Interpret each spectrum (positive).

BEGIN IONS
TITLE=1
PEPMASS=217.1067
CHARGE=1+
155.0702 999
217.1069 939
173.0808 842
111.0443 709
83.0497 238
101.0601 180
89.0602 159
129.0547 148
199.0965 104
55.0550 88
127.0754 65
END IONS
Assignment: Ion formula C10H17O5+; adduct and structure open. Eluted at 1.8 min. CE 35.
Annotated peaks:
217.1069 C10H17O5+ precursor
199.0965 C10H15O4+ loss of H2O
173.0808 C8H13O4+ loss of C2H4O
155.0702 C8H11O3+ loss of C2H6O2
129.0547 C6H9O3+ loss of C4H8O2
127.0754 C7H11O2+ loss of C3H6O3
111.0443 C6H7O2+ loss of C4H10O3
101.0601 C5H9O2+ loss of C5H8O3
89.0602 C4H9O2+ loss of C6H8O3
83.0497 C5H7O+ loss of C5H10O4
55.0550 C4H7+ loss of C6H10O5

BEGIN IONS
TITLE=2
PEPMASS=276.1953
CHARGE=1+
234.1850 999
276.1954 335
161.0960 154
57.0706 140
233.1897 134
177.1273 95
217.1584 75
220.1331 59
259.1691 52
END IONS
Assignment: Ion formula C17H26NO2+; adduct and structure open. Eluted at 1.8 min. CE 35.
Annotated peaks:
276.1954 C17H26NO2+ precursor
259.1691 C17H23O2+ loss of NH3
234.1850 C15H24NO+ loss of C2H2O
233.1897 C16H25O+ loss of HNCO
220.1331 C13H18NO2+ loss of C4H8
217.1584 C15H21O+ loss of C2H5NO
177.1273 C12H17O+ loss of C5H9NO
161.0960 C11H13O+ loss of C6H13NO
57.0706 C4H9+
Structure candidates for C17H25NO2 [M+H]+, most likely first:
CC(C)(C)c1cc(C2CC(=O)N2)cc(C(C)(C)C)c1O (in silico) (10%)
3-(3,5-ditert-butyl-2-hydroxyphenyl)prop-2-enamide, CC(C)(C)c1cc(C=CC(N)=O)c(O)c(C(C)(C)C)c1 (3%)
not listed (87%)

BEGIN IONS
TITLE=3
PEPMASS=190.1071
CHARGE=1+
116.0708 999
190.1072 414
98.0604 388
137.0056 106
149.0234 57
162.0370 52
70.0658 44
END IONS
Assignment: Ion formula C8H16NO4+; adduct and structure open. Likely class: Carboxylic acids and derivatives. Eluted at 1.8 min. CE 35.
Annotated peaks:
190.1072 C8H16NO4+ precursor
116.0708 C5H10NO2+ loss of C3H6O2
98.0604 C5H8NO+ loss of C3H8O3
70.0658 C4H8N+ loss of C4H8O4

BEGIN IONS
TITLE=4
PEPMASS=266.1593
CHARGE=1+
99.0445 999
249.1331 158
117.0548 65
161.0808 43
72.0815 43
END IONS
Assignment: Ion formula C11H24NO6+; adduct and structure open. Eluted at 1.9 min. CE 35.
Annotated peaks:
249.1331 C11H21O6+ loss of NH3
161.0808 C7H13O4+ loss of C4H11NO2
117.0548 C5H9O3+ loss of C6H15NO3
99.0445 C5H7O2+ loss of C6H17NO4

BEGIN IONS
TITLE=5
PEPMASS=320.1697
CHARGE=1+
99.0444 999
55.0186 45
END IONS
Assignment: Ion formula C14H26NO7+; adduct and structure open. Eluted at 1.9 min. CE 35.
Annotated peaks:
99.0444 C5H7O2+
55.0186 C3H3O+

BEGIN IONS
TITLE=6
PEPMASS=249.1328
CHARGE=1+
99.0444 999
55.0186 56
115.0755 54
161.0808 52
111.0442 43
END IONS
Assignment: Ion formula C11H21O6+; adduct and structure open. Eluted at 1.9 min. CE 35.
Annotated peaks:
161.0808 C7H13O4+ loss of C4H8O2
115.0755 C6H11O2+ loss of C5H10O4
111.0442 C6H7O2+ loss of C5H14O4
99.0444 C5H7O2+ loss of C6H14O4
55.0186 C3H3O+ loss of C8H18O5

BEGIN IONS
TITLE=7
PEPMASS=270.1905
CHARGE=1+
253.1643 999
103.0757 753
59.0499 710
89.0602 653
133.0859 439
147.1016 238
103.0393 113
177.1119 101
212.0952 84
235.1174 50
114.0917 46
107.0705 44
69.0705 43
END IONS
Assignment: 2,5,8,11,14-Pentaoxahexadecan-16-ol, COCCOCCOCCOCCOCCO; C11H24O6, [M+NH4]+. No standard was run. Likely class: Organooxygen compounds. Eluted at 1.9 min. CE 35.
Annotated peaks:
253.1643 C11H25O6+ loss of NH3
177.1119 C8H17O4+ loss of C3H11NO2
147.1016 C7H15O3+ from *CCOCCOCCOC
133.0859 C6H13O3+ loss of C5H15NO3
107.0705 C4H11O3+ from *OCCOCCO
103.0757 C5H11O2+ from *CCOCCOC
103.0393 C4H7O3+ loss of C7H21NO3
89.0602 C4H9O2+ loss of C7H19NO4
69.0705 C5H9+
59.0499 C3H7O+
Structure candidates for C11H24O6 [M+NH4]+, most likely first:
2,5,8,11,14-Pentaoxahexadecan-16-ol, COCCOCCOCCOCCOCCO (92%)
not listed (8%)

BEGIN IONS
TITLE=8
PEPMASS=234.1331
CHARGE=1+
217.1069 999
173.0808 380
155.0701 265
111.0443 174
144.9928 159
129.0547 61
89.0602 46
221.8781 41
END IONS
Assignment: Ion formula C10H20NO5+; adduct and structure open. Eluted at 1.9 min. CE 35.
Annotated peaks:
217.1069 C10H17O5+ loss of NH3
173.0808 C8H13O4+ loss of C2H7NO
155.0701 C8H11O3+ loss of C2H9NO2
129.0547 C6H9O3+ loss of C4H11NO2
111.0443 C6H7O2+ loss of C4H13NO3
89.0602 C4H9O2+ loss of C6H11NO3

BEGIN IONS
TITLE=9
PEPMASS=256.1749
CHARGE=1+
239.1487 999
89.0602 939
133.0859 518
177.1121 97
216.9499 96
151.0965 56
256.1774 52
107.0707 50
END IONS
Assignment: pentaethylene glycol, OCCOCCOCCOCCOCCO; C10H22O6, [M+NH4]+. No standard was run. Likely class: Organooxygen compounds. Eluted at 1.9 min. CE 35.
Annotated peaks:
256.1774 C10H26NO6+ precursor
239.1487 C10H23O6+ loss of NH3
177.1121 C8H17O4+ from *CCOCCOCCOCCO
151.0965 C6H15O4+ from *OCCOCCOCCO
133.0859 C6H13O3+ from *CCOCCOCCO
107.0707 C4H11O3+ from *OCCOCCO
89.0602 C4H9O2+ from *CCOCCO
Structure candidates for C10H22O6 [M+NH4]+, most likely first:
pentaethylene glycol, OCCOCCOCCOCCOCCO (90%)
not listed (10%)

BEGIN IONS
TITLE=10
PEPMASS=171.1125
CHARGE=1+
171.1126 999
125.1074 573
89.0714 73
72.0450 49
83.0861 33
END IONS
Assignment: C8H15N2O2+; most likely C8H14N2O2 as [M+H]+. No structure assigned. Likely class: Carboxylic acids and derivatives. Eluted at 2.0 min. CE 35.
Annotated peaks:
171.1126 C8H15N2O2+ precursor
125.1074 C7H13N2+ loss of CH2O2
89.0714 C3H9N2O+ loss of C5H6O
83.0861 C6H11+ loss of C2H4N2O2
72.0450 C3H6NO+ loss of C5H9NO

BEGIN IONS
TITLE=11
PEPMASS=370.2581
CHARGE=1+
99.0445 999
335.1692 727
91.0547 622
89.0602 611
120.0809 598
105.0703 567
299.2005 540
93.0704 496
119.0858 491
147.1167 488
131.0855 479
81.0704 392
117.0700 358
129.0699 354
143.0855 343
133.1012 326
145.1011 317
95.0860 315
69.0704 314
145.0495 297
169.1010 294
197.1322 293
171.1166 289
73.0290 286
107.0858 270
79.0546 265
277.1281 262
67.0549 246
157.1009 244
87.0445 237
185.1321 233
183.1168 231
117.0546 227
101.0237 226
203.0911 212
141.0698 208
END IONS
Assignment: Ion formula C20H36NO5+; adduct and structure open. Eluted at 2.0 min. CE 35.
Annotated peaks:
299.2005 C20H27O2+ loss of H9NO3
203.0911 C9H15O5+ loss of C11H21N
197.1322 C15H17+ loss of C5H19NO5
185.1321 C14H17+ loss of C6H19NO5
183.1168 C14H15+ loss of C6H21NO5
171.1166 C13H15+ loss of C7H21NO5
169.1010 C13H13+
157.1009 C12H13+
147.1167 C11H15+
145.1011 C11H13+
145.0495 C6H9O4+
143.0855 C11H11+
141.0698 C11H9+
133.1012 C10H13+
131.0855 C10H11+
129.0699 C10H9+
119.0858 C9H11+
117.0700 C9H9+
117.0546 C5H9O3+
107.0858 C8H11+
105.0703 C8H9+
101.0237 C4H5O3+
99.0445 C5H7O2+
95.0860 C7H11+
93.0704 C7H9+
91.0547 C7H7+
87.0445 C4H7O2+
81.0704 C6H9+
79.0546 C6H7+
73.0290 C3H5O2+
69.0704 C5H9+
67.0549 C5H7+

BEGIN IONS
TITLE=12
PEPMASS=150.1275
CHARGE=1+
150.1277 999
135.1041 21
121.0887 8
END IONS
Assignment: Ion formula C10H16N+; adduct and structure open. Eluted at 2.0 min. CE 35.
Annotated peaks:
150.1277 C10H16N+ precursor
135.1041 C9H13N+•
121.0887 C8H11N+•

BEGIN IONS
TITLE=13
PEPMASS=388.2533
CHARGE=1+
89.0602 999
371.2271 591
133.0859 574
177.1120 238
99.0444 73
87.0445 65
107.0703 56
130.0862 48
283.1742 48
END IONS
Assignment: Octaethylene glycol, OCCOCCOCCOCCOCCOCCOCCOCCO; C16H34O9, [M+NH4]+. No standard was run. Likely class: Organooxygen compounds. Eluted at 2.0 min. CE 35.
Annotated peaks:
177.1120 C8H17O4+ from *CCOCCOCCOCCO
133.0859 C6H13O3+ from *CCOCCOCCO
107.0703 C4H11O3+ from *OCCOCCO
99.0444 C5H7O2+
89.0602 C4H9O2+ from *CCOCCO
87.0445 C4H7O2+
Structure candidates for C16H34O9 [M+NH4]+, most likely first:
Octaethylene glycol, OCCOCCOCCOCCOCCOCCOCCOCCO (91%)
not listed (9%)

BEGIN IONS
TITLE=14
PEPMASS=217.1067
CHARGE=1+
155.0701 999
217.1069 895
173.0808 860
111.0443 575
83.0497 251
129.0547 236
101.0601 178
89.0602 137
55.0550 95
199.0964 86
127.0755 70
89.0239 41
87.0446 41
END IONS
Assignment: Ion formula C10H17O5+; adduct and structure open. Eluted at 2.0 min. CE 35.
Annotated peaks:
217.1069 C10H17O5+ precursor
199.0964 C10H15O4+ loss of H2O
173.0808 C8H13O4+ loss of C2H4O
155.0701 C8H11O3+ loss of C2H6O2
129.0547 C6H9O3+ loss of C4H8O2
127.0755 C7H11O2+ loss of C3H6O3
111.0443 C6H7O2+ loss of C4H10O3
101.0601 C5H9O2+ loss of C5H8O3
89.0602 C4H9O2+ loss of C6H8O3
89.0239 C3H5O3+ loss of C7H12O2
87.0446 C4H7O2+ loss of C6H10O3
83.0497 C5H7O+ loss of C5H10O4
55.0550 C4H7+ loss of C6H10O5

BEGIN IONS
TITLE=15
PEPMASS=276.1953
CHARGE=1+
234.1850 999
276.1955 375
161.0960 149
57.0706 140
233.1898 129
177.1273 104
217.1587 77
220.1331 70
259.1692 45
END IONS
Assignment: Ion formula C17H26NO2+; adduct and structure open. Eluted at 2.0 min. CE 35.
Annotated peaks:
276.1955 C17H26NO2+ precursor
259.1692 C17H23O2+ loss of NH3
234.1850 C15H24NO+ loss of C2H2O
233.1898 C16H25O+ loss of HNCO
220.1331 C13H18NO2+ loss of C4H8
217.1587 C15H21O+ loss of C2H5NO
177.1273 C12H17O+ loss of C5H9NO
161.0960 C11H13O+ loss of C6H13NO
57.0706 C4H9+
Structure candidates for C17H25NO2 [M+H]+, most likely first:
CC(C)(C)c1cc(C2CC(=O)N2)cc(C(C)(C)C)c1O (in silico) (10%)
3-(3,5-ditert-butyl-2-hydroxyphenyl)prop-2-enamide, CC(C)(C)c1cc(C=CC(N)=O)c(O)c(C(C)(C)C)c1 (3%)
not listed (87%)

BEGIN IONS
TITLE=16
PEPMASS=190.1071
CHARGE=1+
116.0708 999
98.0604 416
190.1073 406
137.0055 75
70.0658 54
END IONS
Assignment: Ion formula C8H16NO4+; adduct and structure open. Likely class: Carboxylic acids and derivatives. Eluted at 2.0 min. CE 35.
Annotated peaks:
190.1073 C8H16NO4+ precursor
116.0708 C5H10NO2+ loss of C3H6O2
98.0604 C5H8NO+ loss of C3H8O3
70.0658 C4H8N+ loss of C4H8O4

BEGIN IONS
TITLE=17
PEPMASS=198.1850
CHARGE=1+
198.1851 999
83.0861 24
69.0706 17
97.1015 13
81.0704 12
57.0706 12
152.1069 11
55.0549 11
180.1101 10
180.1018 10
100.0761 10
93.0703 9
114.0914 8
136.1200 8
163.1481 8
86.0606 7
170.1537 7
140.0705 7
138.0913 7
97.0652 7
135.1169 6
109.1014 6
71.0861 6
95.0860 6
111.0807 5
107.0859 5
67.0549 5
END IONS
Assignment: Ion formula C12H24NO+; adduct and structure open. Eluted at 2.1 min. CE 35.
Annotated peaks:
198.1851 C12H24NO+ precursor
170.1537 C10H20NO+ loss of C2H4
163.1481 C12H19+ loss of H2O + NH3
135.1169 C10H15+ loss of C2H9NO
114.0914 C6H12NO+ loss of C6H12
111.0807 C7H11O+ loss of C5H13N
109.1014 C8H13+ loss of C4H11NO
107.0859 C8H11+ loss of C4H13NO
100.0761 C5H10NO+ loss of C7H14
97.1015 C7H13+ loss of C5H11NO
97.0652 C6H9O+ loss of C6H15N
95.0860 C7H11+ loss of C5H13NO
93.0703 C7H9+ loss of C5H15NO
86.0606 C4H8NO+ loss of C8H16
83.0861 C6H11+ loss of C6H13NO
81.0704 C6H9+ loss of C6H15NO
71.0861 C5H11+ loss of C7H13NO
69.0706 C5H9+ loss of C7H15NO
67.0549 C5H7+ loss of C7H17NO
57.0706 C4H9+ loss of C8H15NO
55.0549 C4H7+ loss of C8H17NO

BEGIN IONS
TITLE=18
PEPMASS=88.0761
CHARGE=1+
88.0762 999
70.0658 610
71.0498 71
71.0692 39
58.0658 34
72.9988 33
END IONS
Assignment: Ion formula C4H10NO+; adduct and structure open. Eluted at 2.1 min. CE 35.
Annotated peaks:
88.0762 C4H10NO+ precursor
71.0498 C4H7O+ loss of NH3
70.0658 C4H8N+ loss of H2O
58.0658 C3H8N+ loss of CH2O
Structure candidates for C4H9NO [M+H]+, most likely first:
3-methylazetidin-2-ol, CC1CNC1O (7%)
3-aminobut-3-en-2-ol, C=C(N)C(C)O (7%)
2-(1-Aziridinyl)ethanol, OCCN1CC1 (6%)
2-aminobut-3-en-2-ol, C=CC(C)(N)O (4%)
not listed (76%)

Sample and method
Acquired on: Q Exactive
Sample metadata: time: 96 hours; dose: 90 nM; setting: Puget Sound seawater, 8 m depth, summer; material: marine particulate matter on filter; treatment: 13C7,15N-labelled homarine; method: HILIC positive mode DDA; latitude and longitude as deposited: 48.15 N, 123.01 W
Project: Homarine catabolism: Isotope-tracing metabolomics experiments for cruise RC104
